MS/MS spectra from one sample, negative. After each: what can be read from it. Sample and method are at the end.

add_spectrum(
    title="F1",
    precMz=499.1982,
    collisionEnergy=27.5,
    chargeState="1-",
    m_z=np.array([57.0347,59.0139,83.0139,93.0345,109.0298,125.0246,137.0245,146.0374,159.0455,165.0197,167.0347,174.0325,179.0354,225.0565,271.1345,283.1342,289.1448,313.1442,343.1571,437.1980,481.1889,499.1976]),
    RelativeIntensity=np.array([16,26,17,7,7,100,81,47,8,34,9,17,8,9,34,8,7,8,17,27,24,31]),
    annotation=["C3H5O-","C2H3O2-","C4H3O2-","C6H5O-","C6H5O2-","C6H5O3-","C7H5O3-","C9H6O2-•","C10H7O2-","C8H5O4-","C8H7O4-","C10H6O3-•","C9H7O4-","C14H9O3-","C17H19O3-","C18H19O3-","C17H21O4-","C19H21O4- (C8H10O5 lost)","","C26H29O6- (CH2O3 lost)","","C27H31O9- (precursor)"]
)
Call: Ion C27H31O9-, likely [M-H]- of C27H32O9; structure open. (p = 0.95).

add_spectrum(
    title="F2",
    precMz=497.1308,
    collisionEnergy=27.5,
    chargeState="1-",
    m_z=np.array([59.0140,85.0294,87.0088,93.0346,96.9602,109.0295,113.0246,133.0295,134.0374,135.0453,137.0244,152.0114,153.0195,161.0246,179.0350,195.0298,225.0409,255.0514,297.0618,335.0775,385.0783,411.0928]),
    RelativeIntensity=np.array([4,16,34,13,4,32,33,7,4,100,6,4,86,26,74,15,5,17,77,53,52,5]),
    annotation=["C2H3O2-","C4H5O2-","C3H3O3-","C6H5O-","","C6H5O2-","C5H5O3-","C8H5O2-","","C8H7O2-","C7H5O3-","","C7H5O4-","C9H5O3-","C9H7O4-","C9H7O5-","C10H9O6-","C11H11O7-","C13H13O8-","C16H15O8- (C6H10O5 lost)","C16H17O11- (C6H8O2 lost)","C18H19O11- (C4H6O2 lost)"]
)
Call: Ion C22H25O13-, likely [M-H]- of C22H26O13; structure open. (p = 0.98).
Chance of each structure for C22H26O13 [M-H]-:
  O=C(OCC1OC(OC2OC=CC3C(O)C4OC4(CO)C23)C(O)C(O)C1O)c1ccc(O)c(O)c1 (in silico) 0.19
  other 0.81

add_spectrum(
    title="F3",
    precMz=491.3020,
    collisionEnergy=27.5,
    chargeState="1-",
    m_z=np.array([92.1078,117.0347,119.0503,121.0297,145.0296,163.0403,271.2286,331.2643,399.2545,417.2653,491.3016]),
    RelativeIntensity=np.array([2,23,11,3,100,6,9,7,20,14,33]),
    annotation=["","C8H5O-","C8H7O-","","C9H5O2-","C9H7O3-","C16H31O3-","C22H35O2- (C6H8O5 lost)","C25H35O4- (C3H8O3 lost)","C25H37O5- (C3H6O2 lost)","C28H43O7- (precursor)"]
)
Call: Composition C28H43O7-; not identified further. Likely class: Cinnamic acids and derivatives. (p = 1.00).

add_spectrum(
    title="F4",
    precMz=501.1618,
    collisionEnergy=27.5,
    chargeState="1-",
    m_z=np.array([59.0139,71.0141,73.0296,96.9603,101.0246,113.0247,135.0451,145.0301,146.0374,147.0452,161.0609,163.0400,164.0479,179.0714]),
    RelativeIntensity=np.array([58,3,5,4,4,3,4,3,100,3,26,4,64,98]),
    annotation=["C2H3O2-","","C3H5O2-","","C4H5O3-","","C8H7O2-","","C9H6O2-•","","C10H9O2-","C9H7O3-","C9H8O3-•","C10H11O3-"]
)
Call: Tentative composition C22H29O13-. (p = 0.88).

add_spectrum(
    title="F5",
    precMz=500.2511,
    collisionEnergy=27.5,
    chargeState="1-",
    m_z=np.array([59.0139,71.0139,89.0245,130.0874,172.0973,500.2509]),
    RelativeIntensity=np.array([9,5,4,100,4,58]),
    annotation=["C2H3O2-","C3H3O2-","","C6H12NO2-","","C24H38NO10- (precursor)"]
)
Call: Ion C24H38NO10-, likely [M-H]- of C24H39NO10; structure open. (p = 0.99).

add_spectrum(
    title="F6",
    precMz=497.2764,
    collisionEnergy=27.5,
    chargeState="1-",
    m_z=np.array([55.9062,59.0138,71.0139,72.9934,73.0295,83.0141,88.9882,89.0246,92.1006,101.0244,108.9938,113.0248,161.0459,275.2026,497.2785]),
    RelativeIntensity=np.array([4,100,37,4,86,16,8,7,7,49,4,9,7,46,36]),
    annotation=["","C2H3O2-","C3H3O2-","C2HO3-","C3H5O2-","C4H3O2-","C2HO4-","C3H5O3-","","C4H5O3-","","C5H5O3-","C6H9O5-","C18H27O2-","C26H41O9- (precursor)"]
)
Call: Ion C26H41O9-, likely [M-H]- of C26H42O9; structure open. (p = 0.94).

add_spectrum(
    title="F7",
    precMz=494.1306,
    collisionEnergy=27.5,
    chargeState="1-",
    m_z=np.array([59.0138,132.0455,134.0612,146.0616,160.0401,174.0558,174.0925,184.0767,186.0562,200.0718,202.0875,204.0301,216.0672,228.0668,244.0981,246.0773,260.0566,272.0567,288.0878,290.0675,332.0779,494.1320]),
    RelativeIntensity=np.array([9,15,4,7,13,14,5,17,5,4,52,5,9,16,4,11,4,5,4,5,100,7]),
    annotation=["C2H3O2-","C8H6NO-","C8H8NO-","C9H8NO-","C9H6NO2-","C10H8NO2-","C11H12NO-","C12H10NO-","C11H8NO2-","C12H10NO2-","C12H12NO2-","C10H6NO4-","C12H10NO3-","C13H10NO3-","","C13H12NO4-","","C14H10NO5-","C15H14NO5-","C14H12NO6-","C16H14NO7- (C6H10O5 lost)","C22H24NO12- (precursor)"]
)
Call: Tentative composition C22H24NO12-. (p = 0.59).

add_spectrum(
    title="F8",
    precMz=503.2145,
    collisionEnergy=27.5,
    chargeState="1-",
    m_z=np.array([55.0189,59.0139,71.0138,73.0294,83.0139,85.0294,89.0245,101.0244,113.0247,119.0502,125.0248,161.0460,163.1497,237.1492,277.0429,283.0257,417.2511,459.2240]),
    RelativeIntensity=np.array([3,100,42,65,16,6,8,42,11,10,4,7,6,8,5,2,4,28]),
    annotation=["","C2H3O2-","C3H3O2-","C3H5O2-","C4H3O2-","C4H5O2-","C3H5O3-","C4H5O3-","C5H5O3-","C8H7O-","","C6H9O5-","C12H19-","C14H21O3-","","","","C22H35O10- (CO2 lost)"]
)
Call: Ion C23H35O12-, likely [M-H]- of C23H36O12; structure open. (p = 0.93).

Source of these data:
Source given for the study: Alsophila spinulosa
Mass spectrometer: Q Exactive
Data set: Reference metabolome of Alsophila spinulosa, several tissues, redundant spectra removed
